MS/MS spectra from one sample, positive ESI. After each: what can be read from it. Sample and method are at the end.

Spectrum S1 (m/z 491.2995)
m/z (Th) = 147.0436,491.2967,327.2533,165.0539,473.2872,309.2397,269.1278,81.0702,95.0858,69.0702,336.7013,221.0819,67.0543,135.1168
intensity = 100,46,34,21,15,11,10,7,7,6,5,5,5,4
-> Composition C28H43O7+; not identified further. Retention 12.5 min.
Fragment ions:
491.2967 C28H43O7+ precursor
327.2533 C19H35O4+
165.0539 C9H9O3+
147.0436 C9H7O2+
135.1168 C10H15+
95.0858 C7H11+
81.0702 C6H9+
69.0702 C5H9+
67.0543 C5H7+

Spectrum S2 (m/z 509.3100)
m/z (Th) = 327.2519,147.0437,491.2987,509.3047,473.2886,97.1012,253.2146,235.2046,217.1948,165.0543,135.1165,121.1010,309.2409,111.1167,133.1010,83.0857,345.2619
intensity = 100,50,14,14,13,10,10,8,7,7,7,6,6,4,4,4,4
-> Ion C28H45O8+, likely [M+H]+ of C28H44O8; structure open. Retention 12.5 min.
Fragment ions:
509.3047 C28H45O8+ precursor
491.2987 C28H43O7+ (H2O lost)
473.2886 C28H41O6+ (2 H2O lost)
327.2519 C19H35O4+
235.2046 C16H27O+
217.1948 C16H25+
165.0543 C9H9O3+
147.0437 C9H7O2+
135.1165 C10H15+
133.1010 C10H13+
121.1010 C9H13+
111.1167 C8H15+
97.1012 C7H13+
83.0857 C6H11+

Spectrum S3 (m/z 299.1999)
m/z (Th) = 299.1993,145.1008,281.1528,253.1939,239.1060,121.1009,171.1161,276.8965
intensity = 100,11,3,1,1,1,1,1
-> Composition C20H27O2+; not identified further. Retention 12.6 min.
Structure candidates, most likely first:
CC(C)(O)c1ccc2c(c1)CCC1C(C)(C(=O)O)CCCC21C as [M+H-H2O]+, p=30%
CC(C)c1ccc2c(c1)C(O)CC1C(C)(C(=O)O)CCCC21C as [M+H-H2O]+, p=7%
C=CCc1ccc2c(c1)CCC1C(C)(C(=O)O)CCCC21C as [M+H]+, p=5%
C=C(C)c1ccc2c(c1)CCC1C(C)(C(=O)O)CCCC21C as [M+H]+, p=4%
other, p=54%
Fragment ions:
299.1993 C20H27O2+ precursor
253.1939 C19H25+ (CH2O2 lost)
171.1161 C13H15+
145.1008 C11H13+
121.1009 C9H13+

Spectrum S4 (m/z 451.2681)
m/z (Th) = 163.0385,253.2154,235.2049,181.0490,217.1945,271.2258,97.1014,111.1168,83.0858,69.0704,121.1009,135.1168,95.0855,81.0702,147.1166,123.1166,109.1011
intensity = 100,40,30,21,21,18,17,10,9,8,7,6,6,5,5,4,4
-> Ion C25H39O7+, likely [M+H]+ of C25H38O7; structure open. Retention 12.5 min.
Structure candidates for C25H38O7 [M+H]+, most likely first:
O=C(O)CCCCCCCCC(CCCCCCO)OC(=O)C=Cc1ccc(O)c(O)c1 (in silico), p=11%
other, p=89%
Fragment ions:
271.2258 C16H31O3+
253.2154 C16H29O2+
235.2049 C16H27O+
217.1945 C16H25+
181.0490 C9H9O4+
163.0385 C9H7O3+
147.1166 C11H15+
135.1168 C10H15+
123.1166 C9H15+
121.1009 C9H13+
111.1168 C8H15+
109.1011 C8H13+
97.1014 C7H13+
95.0855 C7H11+
83.0858 C6H11+
81.0702 C6H9+
69.0704 C5H9+

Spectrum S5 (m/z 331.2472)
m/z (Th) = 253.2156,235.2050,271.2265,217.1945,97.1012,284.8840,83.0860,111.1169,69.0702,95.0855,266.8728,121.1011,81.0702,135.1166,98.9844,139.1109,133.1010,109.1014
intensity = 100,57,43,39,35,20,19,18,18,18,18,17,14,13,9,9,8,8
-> Ion C18H35O5+, likely [M+H]+ of C18H34O5; structure open. Retention 12.7 min.
Structure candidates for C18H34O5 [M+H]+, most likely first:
CC(=O)OC(CCCCCCO)CCCCCCCCC(=O)O (in silico), p=5%
CC(=O)OC(CCCCCCCO)CCCCCCCC(=O)O (in silico), p=5%
other, p=90%
Fragment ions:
271.2265 C16H31O3+ (C2H4O2 lost)
253.2156 C16H29O2+ (C2H6O3 lost)
235.2050 C16H27O+ (C2H8O4 lost)
217.1945 C16H25+
139.1109 C9H15O+
135.1166 C10H15+
133.1010 C10H13+
121.1011 C9H13+
111.1169 C8H15+
109.1014 C8H13+
97.1012 C7H13+
95.0855 C7H11+
83.0860 C6H11+
81.0702 C6H9+
69.0702 C5H9+

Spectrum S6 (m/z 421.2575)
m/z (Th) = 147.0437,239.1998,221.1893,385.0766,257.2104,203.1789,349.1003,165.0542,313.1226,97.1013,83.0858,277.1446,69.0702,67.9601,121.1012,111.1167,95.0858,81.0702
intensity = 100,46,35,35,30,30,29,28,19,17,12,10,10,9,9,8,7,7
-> Composition C24H37O6+; not identified further. Retention 12.6 min.
Fragment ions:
257.2104 C15H29O3+
239.1998 C15H27O2+
221.1893 C15H25O+
203.1789 C15H23+
165.0542 C9H9O3+
147.0437 C9H7O2+
121.1012 C9H13+
111.1167 C8H15+
97.1013 C7H13+
95.0858 C7H11+
83.0858 C6H11+
81.0702 C6H9+
69.0702 C5H9+

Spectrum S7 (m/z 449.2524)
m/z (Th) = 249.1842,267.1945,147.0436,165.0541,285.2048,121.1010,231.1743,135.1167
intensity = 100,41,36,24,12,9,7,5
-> Ion C25H37O7+, likely [M+H]+ of C25H36O7; structure open. Retention 12.8 min.
Fragment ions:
285.2048 C16H29O4+
267.1945 C16H27O3+
249.1842 C16H25O2+
231.1743 C16H23O+
165.0541 C9H9O3+
147.0436 C9H7O2+
135.1167 C10H15+
121.1010 C9H13+

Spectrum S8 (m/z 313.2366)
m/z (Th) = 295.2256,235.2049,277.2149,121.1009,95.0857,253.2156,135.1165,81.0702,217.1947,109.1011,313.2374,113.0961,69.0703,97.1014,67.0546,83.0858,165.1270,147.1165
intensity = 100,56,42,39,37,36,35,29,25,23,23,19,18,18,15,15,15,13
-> Level 3: related to FA 18:2, with +O2 (+31.9898 Da). Likely C18H32O4, observed as [M+H]+. The scaffold is a hypothesis. Retention 13.0 min.
Fragment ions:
313.2374 C18H33O4+ precursor
295.2256 C18H31O3+ (H2O lost)
277.2149 C18H29O2+ (2 H2O lost)
253.2156 C16H29O2+ (C2H4O2 lost)
165.1270 C11H17O+
147.1165 C11H15+
135.1165 C10H15+
121.1009 C9H13+
109.1011 C8H13+
97.1014 C7H13+
95.0857 C7H11+
83.0858 C6H11+
81.0702 C6H9+
69.0703 C5H9+
67.0546 C5H7+

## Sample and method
Organism or sample type: Solanum
Mass spectrometer: Q Exactive Plus
Preparation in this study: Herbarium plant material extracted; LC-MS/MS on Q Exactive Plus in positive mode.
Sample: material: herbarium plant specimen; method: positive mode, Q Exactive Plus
Title: RFA Herbarium Solanum samples 2018
Keywords: Solanum, Herbarium
